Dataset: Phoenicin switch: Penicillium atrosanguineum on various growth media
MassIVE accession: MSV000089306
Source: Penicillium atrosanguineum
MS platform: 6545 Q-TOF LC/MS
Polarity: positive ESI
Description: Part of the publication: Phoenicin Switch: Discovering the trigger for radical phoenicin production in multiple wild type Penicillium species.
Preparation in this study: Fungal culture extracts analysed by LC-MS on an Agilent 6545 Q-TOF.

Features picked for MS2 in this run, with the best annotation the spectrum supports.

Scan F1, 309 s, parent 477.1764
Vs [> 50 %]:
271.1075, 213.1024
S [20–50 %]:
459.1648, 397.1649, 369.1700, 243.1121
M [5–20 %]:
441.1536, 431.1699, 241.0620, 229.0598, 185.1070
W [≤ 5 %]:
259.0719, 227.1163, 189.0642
C25H25N4O6+; most likely C25H24N4O6 as [M+H]+. No structure assigned. Class: Carboxylic acids and derivatives.
Chance of each structure for C25H24N4O6 [M+H]+: 23% CC(=O)c1nc2ccccc2c(=O)n1C(CC1(O)c2ccccc2N2C(=O)C(C)(C)NC21)C(=O)O; 77% something else
Peak formulas, by exact mass: m/z 185.1070 C12H13N2+; m/z 213.1024 C13H13N2O+; m/z 229.0598 C12H9N2O3+; m/z 241.0620 C13H9N2O3+; m/z 243.1121 C14H15N2O2+; m/z 271.1075 C15H15N2O3+; m/z 431.1699 C24H23N4O4+ loss of CH2O2; m/z 441.1536 C25H21N4O4+ loss of 2 H2O; m/z 459.1648 C25H23N4O5+ loss of H2O

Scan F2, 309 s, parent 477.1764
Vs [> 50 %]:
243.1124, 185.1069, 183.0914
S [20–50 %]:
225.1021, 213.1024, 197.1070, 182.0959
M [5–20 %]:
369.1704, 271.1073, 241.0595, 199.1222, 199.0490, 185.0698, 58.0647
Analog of Tryptoquivaline Q (CC1(C)NC2N(C1=O)c1ccccc1C2(O)CC(C(=O)O)n1cnc2ccccc2c1=O); mass difference +42.0106, +C2H2O. Likely C25H24N4O6, observed as [M+H]+. Treat the relationship as a lead only.
Peak formulas, by exact mass: m/z 182.0959 C13H12N+; m/z 183.0914 C12H11N2+; m/z 185.0698 C11H9N2O+; m/z 185.1069 C12H13N2+; m/z 197.1070 C13H13N2+; m/z 199.1222 C13H15N2+; m/z 213.1024 C13H13N2O+; m/z 225.1021 C14H13N2O+; m/z 243.1124 C14H15N2O2+; m/z 271.1073 C15H15N2O3+

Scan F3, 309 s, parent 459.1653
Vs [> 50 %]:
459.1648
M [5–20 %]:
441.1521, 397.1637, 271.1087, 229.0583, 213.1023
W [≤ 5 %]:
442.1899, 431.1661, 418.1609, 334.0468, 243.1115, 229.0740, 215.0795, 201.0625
The ion is C25H23N4O5+. This ion alone may not settle the call.
Peak formulas, by exact mass: m/z 201.0625 C6H9N4O4+; m/z 213.1023 C13H13N2O+; m/z 215.0795 C9H13NO5+•; m/z 229.0740 C13H11NO3+•; m/z 243.1115 C14H15N2O2+; m/z 271.1087 C15H15N2O3+ loss of C10H8N2O2; m/z 397.1637 C24H21N4O2+ loss of CH2O3; m/z 418.1609 C23H22N4O4+•; m/z 441.1521 C25H21N4O4+ loss of H2O; m/z 459.1648 C25H23N4O5+ precursor

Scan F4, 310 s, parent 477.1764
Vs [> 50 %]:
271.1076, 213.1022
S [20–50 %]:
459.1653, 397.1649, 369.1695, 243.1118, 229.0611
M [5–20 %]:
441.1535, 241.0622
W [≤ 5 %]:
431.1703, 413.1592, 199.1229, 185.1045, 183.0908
C25H25N4O6+; most likely C25H24N4O6 as [M+H]+. No structure assigned. Class: Carboxylic acids and derivatives.
Chance of each structure for C25H24N4O6 [M+H]+: 23% CC(=O)c1nc2ccccc2c(=O)n1C(CC1(O)c2ccccc2N2C(=O)C(C)(C)NC21)C(=O)O; 77% something else
Peak formulas, by exact mass: m/z 183.0908 C12H11N2+; m/z 213.1022 C13H13N2O+; m/z 229.0611 C12H9N2O3+; m/z 243.1118 C14H15N2O2+; m/z 271.1076 C15H15N2O3+; m/z 431.1703 C24H23N4O4+ loss of CH2O2; m/z 441.1535 C25H21N4O4+ loss of 2 H2O; m/z 459.1653 C25H23N4O5+ loss of H2O

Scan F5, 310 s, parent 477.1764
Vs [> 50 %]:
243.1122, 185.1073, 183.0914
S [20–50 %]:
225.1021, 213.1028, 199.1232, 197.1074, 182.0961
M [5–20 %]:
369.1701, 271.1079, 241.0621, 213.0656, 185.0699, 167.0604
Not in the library, but it fragments like Tryptoquivaline Q (CC1(C)NC2N(C1=O)c1ccccc1C2(O)CC(C(=O)O)n1cnc2ccccc2c1=O) offset by +42.0106 = +C2H2O. Likely C25H24N4O6, observed as [M+H]+. Treat the relationship as a lead only.
Peak formulas, by exact mass: m/z 182.0961 C13H12N+; m/z 183.0914 C12H11N2+; m/z 185.0699 C11H9N2O+; m/z 185.1073 C12H13N2+; m/z 197.1074 C13H13N2+; m/z 199.1232 C13H15N2+; m/z 213.0656 C12H9N2O2+; m/z 213.1028 C13H13N2O+; m/z 225.1021 C14H13N2O+; m/z 243.1122 C14H15N2O2+; m/z 271.1079 C15H15N2O3+

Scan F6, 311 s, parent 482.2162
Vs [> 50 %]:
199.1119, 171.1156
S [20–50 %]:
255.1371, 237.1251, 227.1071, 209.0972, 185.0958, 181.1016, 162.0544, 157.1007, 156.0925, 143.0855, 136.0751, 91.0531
The ion is C27H32NO7+.
Peak formulas, by exact mass: m/z 91.0531 C7H7+; m/z 136.0751 C8H10NO+; m/z 143.0855 C11H11+; m/z 156.0925 C12H12+•; m/z 157.1007 C12H13+; m/z 162.0544 C9H8NO2+; m/z 171.1156 C13H15+; m/z 181.1016 C14H13+; m/z 185.0958 C13H13O+; m/z 199.1119 C14H15O+; m/z 209.0972 C15H13O+; m/z 227.1071 C15H15O2+; m/z 255.1371 C17H19O2+

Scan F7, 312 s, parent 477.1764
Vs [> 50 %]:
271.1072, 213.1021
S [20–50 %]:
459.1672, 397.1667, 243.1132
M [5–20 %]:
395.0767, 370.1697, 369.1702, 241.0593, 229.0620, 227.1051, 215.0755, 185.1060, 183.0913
C25H25N4O6+; most likely C25H24N4O6 as [M+H]+. No structure assigned. Class: Carboxylic acids and derivatives.
Chance of each structure for C25H24N4O6 [M+H]+: 23% CC(=O)c1nc2ccccc2c(=O)n1C(CC1(O)c2ccccc2N2C(=O)C(C)(C)NC21)C(=O)O; 77% something else
Peak formulas, by exact mass: m/z 183.0913 C12H11N2+; m/z 185.1060 C12H13N2+; m/z 213.1021 C13H13N2O+; m/z 229.0620 C12H9N2O3+; m/z 241.0593 C13H9N2O3+; m/z 243.1132 C14H15N2O2+; m/z 271.1072 C15H15N2O3+; m/z 397.1667 C24H21N4O2+ loss of CH4O4; m/z 459.1672 C25H23N4O5+ loss of H2O

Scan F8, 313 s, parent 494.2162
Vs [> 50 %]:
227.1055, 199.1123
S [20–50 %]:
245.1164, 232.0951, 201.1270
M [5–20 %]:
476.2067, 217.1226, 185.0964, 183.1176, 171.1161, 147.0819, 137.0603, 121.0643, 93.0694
The ion is C28H32NO7+.
Peak formulas, by exact mass: m/z 93.0694 C7H9+; m/z 121.0643 C8H9O+; m/z 137.0603 C8H9O2+; m/z 171.1161 C13H15+; m/z 183.1176 C14H15+; m/z 185.0964 C13H13O+; m/z 199.1123 C14H15O+; m/z 201.1270 C14H17O+; m/z 217.1226 C14H17O2+; m/z 227.1055 C15H15O2+; m/z 232.0951 C13H14NO3+; m/z 245.1164 C15H17O3+; m/z 476.2067 C28H30NO6+ loss of H2O

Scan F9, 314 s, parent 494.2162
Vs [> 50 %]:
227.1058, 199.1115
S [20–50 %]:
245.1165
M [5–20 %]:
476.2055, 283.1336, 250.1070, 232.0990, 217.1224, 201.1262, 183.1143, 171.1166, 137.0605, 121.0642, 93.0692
The ion is C28H32NO7+.
Peak formulas, by exact mass: m/z 93.0692 C7H9+; m/z 121.0642 C8H9O+; m/z 137.0605 C8H9O2+; m/z 171.1166 C13H15+; m/z 199.1115 C14H15O+; m/z 201.1262 C14H17O+; m/z 217.1224 C14H17O2+; m/z 227.1058 C15H15O2+; m/z 245.1165 C15H17O3+; m/z 250.1070 C13H16NO4+; m/z 283.1336 C18H19O3+; m/z 476.2055 C28H30NO6+ loss of H2O

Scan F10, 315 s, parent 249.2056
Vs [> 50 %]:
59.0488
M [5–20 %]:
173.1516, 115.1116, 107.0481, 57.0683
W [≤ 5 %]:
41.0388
C13H29O4+; most likely C13H28O4 as [M+H]+. No structure assigned. Class: Organooxygen compounds.
Chance of each structure for C13H28O4 [M+H]+: 11% Tri(propylene glycol) butyl ether, CCCCOCC(C)OCC(C)OCC(C)O; 4% 2-[2-(2-butoxypropoxy)propoxy]propan-1-ol, CCCCOC(C)COC(C)COC(C)CO; 3% 3-[3-(3-butoxypropoxy)propoxy]propan-1-ol, CCCCOCCCOCCCOCCCO; 82% something else
Peak formulas, by exact mass: m/z 59.0488 C3H7O+ loss of C10H22O3; m/z 115.1116 C7H15O+ loss of C6H14O3

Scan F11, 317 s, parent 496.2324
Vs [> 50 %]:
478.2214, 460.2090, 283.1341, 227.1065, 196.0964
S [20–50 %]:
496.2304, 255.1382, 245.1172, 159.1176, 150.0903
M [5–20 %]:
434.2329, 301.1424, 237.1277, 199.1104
The ion is C28H34NO7+.
Peak formulas, by exact mass: m/z 150.0903 C9H12NO+; m/z 159.1176 C12H15+; m/z 196.0964 C10H14NO3+; m/z 199.1104 C14H15O+; m/z 227.1065 C15H15O2+; m/z 237.1277 C17H17O+; m/z 245.1172 C15H17O3+; m/z 255.1382 C17H19O2+; m/z 283.1341 C18H19O3+; m/z 301.1424 C18H21O4+ loss of C10H13NO3; m/z 434.2329 C27H32NO4+ loss of CH2O3; m/z 460.2090 C28H30NO5+ loss of 2 H2O; m/z 478.2214 C28H32NO6+ loss of H2O; m/z 496.2304 C28H34NO7+ precursor

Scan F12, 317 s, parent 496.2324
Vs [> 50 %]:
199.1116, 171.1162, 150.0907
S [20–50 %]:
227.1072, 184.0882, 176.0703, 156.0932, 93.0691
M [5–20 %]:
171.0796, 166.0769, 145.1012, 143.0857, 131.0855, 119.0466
The ion is C28H34NO7+.
Peak formulas, by exact mass: m/z 93.0691 C7H9+; m/z 131.0855 C10H11+; m/z 143.0857 C11H11+; m/z 145.1012 C11H13+; m/z 150.0907 C9H12NO+; m/z 156.0932 C12H12+•; m/z 166.0769 C13H10+•; m/z 171.0796 C12H11O+; m/z 171.1162 C13H15+; m/z 176.0703 C10H10NO2+; m/z 184.0882 C13H12O+•; m/z 199.1116 C14H15O+; m/z 227.1072 C15H15O2+

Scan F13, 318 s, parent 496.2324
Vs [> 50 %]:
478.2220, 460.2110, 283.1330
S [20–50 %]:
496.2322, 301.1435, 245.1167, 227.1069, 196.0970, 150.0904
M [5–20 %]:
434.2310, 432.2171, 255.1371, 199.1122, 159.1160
The ion is C28H34NO7+.
Peak formulas, by exact mass: m/z 150.0904 C9H12NO+; m/z 159.1160 C12H15+; m/z 196.0970 C10H14NO3+; m/z 199.1122 C14H15O+; m/z 227.1069 C15H15O2+; m/z 245.1167 C15H17O3+; m/z 255.1371 C17H19O2+; m/z 283.1330 C18H19O3+; m/z 301.1435 C18H21O4+ loss of C10H13NO3; m/z 432.2171 C27H30NO4+ loss of CH2O2 + H2O; m/z 434.2310 C27H32NO4+ loss of CH2O3; m/z 460.2110 C28H30NO5+ loss of 2 H2O; m/z 478.2220 C28H32NO6+ loss of H2O; m/z 496.2322 C28H34NO7+ precursor

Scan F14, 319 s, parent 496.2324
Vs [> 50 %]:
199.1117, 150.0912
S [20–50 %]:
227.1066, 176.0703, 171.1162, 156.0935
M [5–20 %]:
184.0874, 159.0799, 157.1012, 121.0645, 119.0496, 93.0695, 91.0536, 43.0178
The ion is C28H34NO7+.
Peak formulas, by exact mass: m/z 43.0178 C2H3O+; m/z 91.0536 C7H7+; m/z 93.0695 C7H9+; m/z 119.0496 C8H7O+; m/z 121.0645 C8H9O+; m/z 150.0912 C9H12NO+; m/z 156.0935 C12H12+•; m/z 157.1012 C12H13+; m/z 159.0799 C11H11O+; m/z 171.1162 C13H15+; m/z 176.0703 C10H10NO2+; m/z 184.0874 C13H12O+•; m/z 199.1117 C14H15O+; m/z 227.1066 C15H15O2+

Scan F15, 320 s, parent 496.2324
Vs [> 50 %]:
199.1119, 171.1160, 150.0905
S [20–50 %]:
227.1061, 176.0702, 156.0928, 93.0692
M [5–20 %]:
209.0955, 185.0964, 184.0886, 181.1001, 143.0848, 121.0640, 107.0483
The ion is C28H34NO7+.
Peak formulas, by exact mass: m/z 93.0692 C7H9+; m/z 107.0483 C7H7O+; m/z 121.0640 C8H9O+; m/z 143.0848 C11H11+; m/z 150.0905 C9H12NO+; m/z 156.0928 C12H12+•; m/z 171.1160 C13H15+; m/z 176.0702 C10H10NO2+; m/z 181.1001 C14H13+; m/z 184.0886 C13H12O+•; m/z 185.0964 C13H13O+; m/z 199.1119 C14H15O+; m/z 209.0955 C15H13O+; m/z 227.1061 C15H15O2+

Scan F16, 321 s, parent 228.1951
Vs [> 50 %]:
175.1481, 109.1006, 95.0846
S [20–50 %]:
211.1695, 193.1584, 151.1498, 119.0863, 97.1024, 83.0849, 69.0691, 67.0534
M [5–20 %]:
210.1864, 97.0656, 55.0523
The ion is C13H26NO2+. Class: Fatty Acyls.
Peak formulas, by exact mass: m/z 67.0534 C5H7+ loss of C8H19NO2; m/z 69.0691 C5H9+ loss of C8H17NO2; m/z 83.0849 C6H11+ loss of C7H15NO2; m/z 95.0846 C7H11+ loss of C6H15NO2; m/z 97.0656 C6H9O+ loss of C7H17NO; m/z 109.1006 C8H13+ loss of C5H13NO2; m/z 119.0863 C9H11+ loss of C4H15NO2; m/z 175.1481 C13H19+ loss of 2 H2O + NH3; m/z 193.1584 C13H21O+ loss of H2O + NH3; m/z 211.1695 C13H23O2+ loss of NH3

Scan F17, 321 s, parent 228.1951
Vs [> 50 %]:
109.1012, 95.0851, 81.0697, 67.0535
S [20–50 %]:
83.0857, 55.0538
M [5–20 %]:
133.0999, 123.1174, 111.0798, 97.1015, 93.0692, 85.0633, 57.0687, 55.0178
The ion is C13H26NO2+.
Peak formulas, by exact mass: m/z 55.0178 C3H3O+ loss of C10H23NO; m/z 55.0538 C4H7+ loss of C9H19NO2; m/z 57.0687 C4H9+ loss of C9H17NO2; m/z 67.0535 C5H7+ loss of C8H19NO2; m/z 81.0697 C6H9+ loss of C7H17NO2; m/z 83.0857 C6H11+ loss of C7H15NO2; m/z 93.0692 C7H9+ loss of C6H17NO2; m/z 95.0851 C7H11+ loss of C6H15NO2; m/z 97.1015 C7H13+ loss of C6H13NO2; m/z 109.1012 C8H13+ loss of C5H13NO2; m/z 111.0798 C7H11O+ loss of C6H15NO; m/z 123.1174 C9H15+ loss of C4H11NO2; m/z 133.0999 C10H13+ loss of C3H13NO2

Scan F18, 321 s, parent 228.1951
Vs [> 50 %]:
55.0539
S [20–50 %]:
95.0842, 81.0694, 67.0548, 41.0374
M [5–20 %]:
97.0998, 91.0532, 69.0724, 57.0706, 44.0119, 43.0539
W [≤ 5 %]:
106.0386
C13H26NO2+; most likely C13H25NO2 as [M+H]+. No structure assigned.
Chance of each structure for C13H25NO2 [M+H]+: 14% 13-oxotridecanamide, NC(=O)CCCCCCCCCCCC=O; 6% 12-oxotridecanamide, CC(=O)CCCCCCCCCCC(N)=O; 80% something else
Peak formulas, by exact mass: m/z 41.0374 C3H5+ loss of C10H21NO2; m/z 43.0539 C3H7+ loss of C10H19NO2; m/z 44.0119 CH2NO+ loss of C12H24O; m/z 55.0539 C4H7+ loss of C9H19NO2; m/z 57.0706 C4H9+ loss of C9H17NO2; m/z 67.0548 C5H7+ loss of C8H19NO2; m/z 81.0694 C6H9+ loss of C7H17NO2; m/z 91.0532 C7H7+ loss of C6H19NO2

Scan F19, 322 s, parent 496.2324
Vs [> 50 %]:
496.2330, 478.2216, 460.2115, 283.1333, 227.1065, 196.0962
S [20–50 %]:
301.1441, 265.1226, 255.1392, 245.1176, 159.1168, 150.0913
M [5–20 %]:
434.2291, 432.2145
The ion is C28H34NO7+.
Peak formulas, by exact mass: m/z 150.0913 C9H12NO+; m/z 159.1168 C12H15+; m/z 196.0962 C10H14NO3+; m/z 227.1065 C15H15O2+; m/z 245.1176 C15H17O3+; m/z 255.1392 C17H19O2+; m/z 265.1226 C18H17O2+; m/z 283.1333 C18H19O3+; m/z 301.1441 C18H21O4+ loss of C10H13NO3; m/z 432.2145 C27H30NO4+ loss of CH2O2 + H2O; m/z 460.2115 C28H30NO5+ loss of 2 H2O; m/z 478.2216 C28H32NO6+ loss of H2O; m/z 496.2330 C28H34NO7+ precursor

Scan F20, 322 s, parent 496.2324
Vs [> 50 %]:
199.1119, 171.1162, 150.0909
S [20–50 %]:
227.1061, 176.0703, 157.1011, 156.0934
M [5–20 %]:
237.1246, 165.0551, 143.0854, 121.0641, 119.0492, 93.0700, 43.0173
The ion is C28H34NO7+.
Peak formulas, by exact mass: m/z 43.0173 C2H3O+; m/z 93.0700 C7H9+; m/z 119.0492 C8H7O+; m/z 121.0641 C8H9O+; m/z 143.0854 C11H11+; m/z 150.0909 C9H12NO+; m/z 156.0934 C12H12+•; m/z 157.1011 C12H13+; m/z 165.0551 C9H9O3+; m/z 171.1162 C13H15+; m/z 176.0703 C10H10NO2+; m/z 199.1119 C14H15O+; m/z 227.1061 C15H15O2+

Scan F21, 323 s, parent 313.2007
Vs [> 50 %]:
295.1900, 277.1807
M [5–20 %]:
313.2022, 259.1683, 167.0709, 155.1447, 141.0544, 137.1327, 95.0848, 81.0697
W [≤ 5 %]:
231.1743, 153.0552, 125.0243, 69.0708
The ion is C17H29O5+. Class: Fatty Acyls.
Peak formulas, by exact mass: m/z 81.0697 C6H9+; m/z 95.0848 C7H11+; m/z 137.1327 C10H17+ loss of C7H12O5; m/z 141.0544 C7H9O3+ loss of C10H20O2; m/z 153.0552 C8H9O3+ loss of C9H20O2; m/z 167.0709 C9H11O3+ loss of C8H18O2; m/z 231.1743 C16H23O+ loss of CH6O4; m/z 259.1683 C17H23O2+ loss of 3 H2O; m/z 277.1807 C17H25O3+ loss of 2 H2O; m/z 295.1900 C17H27O4+ loss of H2O; m/z 313.2022 C17H29O5+ precursor

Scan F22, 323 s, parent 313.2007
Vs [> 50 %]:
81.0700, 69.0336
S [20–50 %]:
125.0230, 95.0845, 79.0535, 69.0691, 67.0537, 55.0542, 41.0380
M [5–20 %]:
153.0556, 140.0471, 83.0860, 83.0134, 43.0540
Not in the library, but it fragments like a known compound (Cc1c(O)cc(CC(O)C(C)C(O)C(C)C)oc1=O) offset by +42.0470 = +C3H6. So [M+H]+ of C17H28O5. The link is tentative.
Peak formulas, by exact mass: m/z 41.0380 C3H5+; m/z 43.0540 C3H7+; m/z 55.0542 C4H7+; m/z 67.0537 C5H7+; m/z 69.0336 C4H5O+; m/z 69.0691 C5H9+; m/z 79.0535 C6H7+; m/z 81.0700 C6H9+; m/z 83.0134 C4H3O2+; m/z 83.0860 C6H11+; m/z 95.0845 C7H11+; m/z 125.0230 C6H5O3+ loss of C11H24O2; m/z 140.0471 C7H8O3+•

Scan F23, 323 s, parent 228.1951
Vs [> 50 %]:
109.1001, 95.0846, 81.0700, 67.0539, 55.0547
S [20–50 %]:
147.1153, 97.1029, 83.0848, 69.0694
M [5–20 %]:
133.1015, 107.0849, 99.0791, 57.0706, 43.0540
The ion is C13H26NO2+.
Peak formulas, by exact mass: m/z 43.0540 C3H7+ loss of C10H19NO2; m/z 55.0547 C4H7+ loss of C9H19NO2; m/z 57.0706 C4H9+ loss of C9H17NO2; m/z 67.0539 C5H7+ loss of C8H19NO2; m/z 69.0694 C5H9+ loss of C8H17NO2; m/z 81.0700 C6H9+ loss of C7H17NO2; m/z 83.0848 C6H11+ loss of C7H15NO2; m/z 95.0846 C7H11+ loss of C6H15NO2; m/z 107.0849 C8H11+ loss of C5H15NO2; m/z 109.1001 C8H13+ loss of C5H13NO2; m/z 133.1015 C10H13+ loss of C3H13NO2

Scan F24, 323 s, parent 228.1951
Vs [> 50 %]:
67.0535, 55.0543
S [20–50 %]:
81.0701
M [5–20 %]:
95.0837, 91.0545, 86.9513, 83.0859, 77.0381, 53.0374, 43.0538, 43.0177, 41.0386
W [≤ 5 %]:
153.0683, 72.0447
The ion is C13H26NO2+.
Peak formulas, by exact mass: m/z 41.0386 C3H5+ loss of C10H21NO2; m/z 43.0177 C2H3O+ loss of C11H23NO; m/z 43.0538 C3H7+ loss of C10H19NO2; m/z 53.0374 C4H5+ loss of C9H21NO2; m/z 55.0543 C4H7+ loss of C9H19NO2; m/z 67.0535 C5H7+ loss of C8H19NO2; m/z 77.0381 C6H5+ loss of C7H21NO2; m/z 81.0701 C6H9+ loss of C7H17NO2; m/z 83.0859 C6H11+ loss of C7H15NO2; m/z 91.0545 C7H7+ loss of C6H19NO2

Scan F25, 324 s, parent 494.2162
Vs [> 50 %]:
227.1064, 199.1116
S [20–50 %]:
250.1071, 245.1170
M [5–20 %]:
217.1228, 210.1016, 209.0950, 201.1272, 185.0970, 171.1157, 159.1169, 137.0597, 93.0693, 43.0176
The ion is C28H32NO7+.
Peak formulas, by exact mass: m/z 43.0176 C2H3O+; m/z 93.0693 C7H9+; m/z 137.0597 C8H9O2+; m/z 159.1169 C12H15+; m/z 171.1157 C13H15+; m/z 185.0970 C13H13O+; m/z 199.1116 C14H15O+; m/z 201.1272 C14H17O+; m/z 209.0950 C15H13O+; m/z 217.1228 C14H17O2+; m/z 227.1064 C15H15O2+; m/z 245.1170 C15H17O3+; m/z 250.1071 C13H16NO4+

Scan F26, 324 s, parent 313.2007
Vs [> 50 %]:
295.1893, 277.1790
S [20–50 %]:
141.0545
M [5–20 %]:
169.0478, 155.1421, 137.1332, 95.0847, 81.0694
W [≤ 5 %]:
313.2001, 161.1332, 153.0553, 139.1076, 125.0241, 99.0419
C17H29O5+; most likely C17H28O5 as [M+H]+. No structure assigned.
Chance of each structure for C17H28O5 [M+H]+: 18% CCCCCCCC(O)CC(O)Cc1cc(O)c(C)c(=O)o1; 82% something else
Peak formulas, by exact mass: m/z 81.0694 C6H9+; m/z 95.0847 C7H11+; m/z 137.1332 C10H17+ loss of C7H12O5; m/z 141.0545 C7H9O3+ loss of C10H20O2; m/z 153.0553 C8H9O3+ loss of C9H20O2; m/z 155.1421 C10H19O+ loss of C7H10O4; m/z 161.1332 C12H17+ loss of C5H12O5; m/z 277.1790 C17H25O3+ loss of 2 H2O; m/z 295.1893 C17H27O4+ loss of H2O; m/z 313.2001 C17H29O5+ precursor

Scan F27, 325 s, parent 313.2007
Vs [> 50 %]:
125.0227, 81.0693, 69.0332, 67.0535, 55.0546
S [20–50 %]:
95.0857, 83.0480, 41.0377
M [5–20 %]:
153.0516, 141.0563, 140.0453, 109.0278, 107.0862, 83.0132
Level 3: related to the [M+H]+ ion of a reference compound, Cc1c(O)cc(CC(O)C(C)C(O)C(C)C)oc1=O, with +C3H6 (+42.0470 Da). So [M+H]+ of C17H28O5. The scaffold is a hypothesis.
Peak formulas, by exact mass: m/z 41.0377 C3H5+; m/z 55.0546 C4H7+; m/z 67.0535 C5H7+; m/z 69.0332 C4H5O+; m/z 81.0693 C6H9+; m/z 83.0132 C4H3O2+; m/z 83.0480 C5H7O+; m/z 95.0857 C7H11+; m/z 107.0862 C8H11+; m/z 125.0227 C6H5O3+ loss of C11H24O2

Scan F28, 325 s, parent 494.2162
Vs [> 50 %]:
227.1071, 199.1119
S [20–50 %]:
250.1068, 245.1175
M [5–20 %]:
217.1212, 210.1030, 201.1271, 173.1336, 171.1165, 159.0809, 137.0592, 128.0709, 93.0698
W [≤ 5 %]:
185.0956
The ion is C28H32NO7+.
Peak formulas, by exact mass: m/z 93.0698 C7H9+; m/z 128.0709 C6H10NO2+; m/z 137.0592 C8H9O2+; m/z 159.0809 C11H11O+; m/z 171.1165 C13H15+; m/z 185.0956 C13H13O+; m/z 199.1119 C14H15O+; m/z 201.1271 C14H17O+; m/z 217.1212 C14H17O2+; m/z 227.1071 C15H15O2+; m/z 245.1175 C15H17O3+; m/z 250.1068 C13H16NO4+

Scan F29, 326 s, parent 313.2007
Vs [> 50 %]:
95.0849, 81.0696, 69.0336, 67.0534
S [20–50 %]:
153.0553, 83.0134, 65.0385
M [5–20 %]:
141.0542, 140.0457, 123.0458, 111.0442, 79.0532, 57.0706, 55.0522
C17H29O5+; most likely C17H28O5 as [M+H]+. No structure assigned.
Peak formulas, by exact mass: m/z 57.0706 C4H9+; m/z 65.0385 C5H5+; m/z 67.0534 C5H7+; m/z 69.0336 C4H5O+; m/z 79.0532 C6H7+; m/z 81.0696 C6H9+; m/z 83.0134 C4H3O2+; m/z 95.0849 C7H11+; m/z 111.0442 C6H7O2+; m/z 140.0457 C7H8O3+•; m/z 141.0542 C7H9O3+ loss of C10H20O2; m/z 153.0553 C8H9O3+ loss of C9H20O2

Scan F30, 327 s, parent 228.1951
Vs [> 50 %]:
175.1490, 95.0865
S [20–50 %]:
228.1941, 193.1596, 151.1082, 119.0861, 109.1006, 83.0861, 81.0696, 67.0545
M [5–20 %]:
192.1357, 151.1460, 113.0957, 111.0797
The ion is C13H26NO2+. Class: Fatty Acyls.
Peak formulas, by exact mass: m/z 67.0545 C5H7+ loss of C8H19NO2; m/z 81.0696 C6H9+ loss of C7H17NO2; m/z 83.0861 C6H11+ loss of C7H15NO2; m/z 109.1006 C8H13+ loss of C5H13NO2; m/z 111.0797 C7H11O+ loss of C6H15NO; m/z 113.0957 C7H13O+ loss of C6H13NO; m/z 119.0861 C9H11+ loss of C4H15NO2; m/z 175.1490 C13H19+ loss of 2 H2O + NH3; m/z 193.1596 C13H21O+ loss of H2O + NH3; m/z 228.1941 C13H26NO2+ precursor
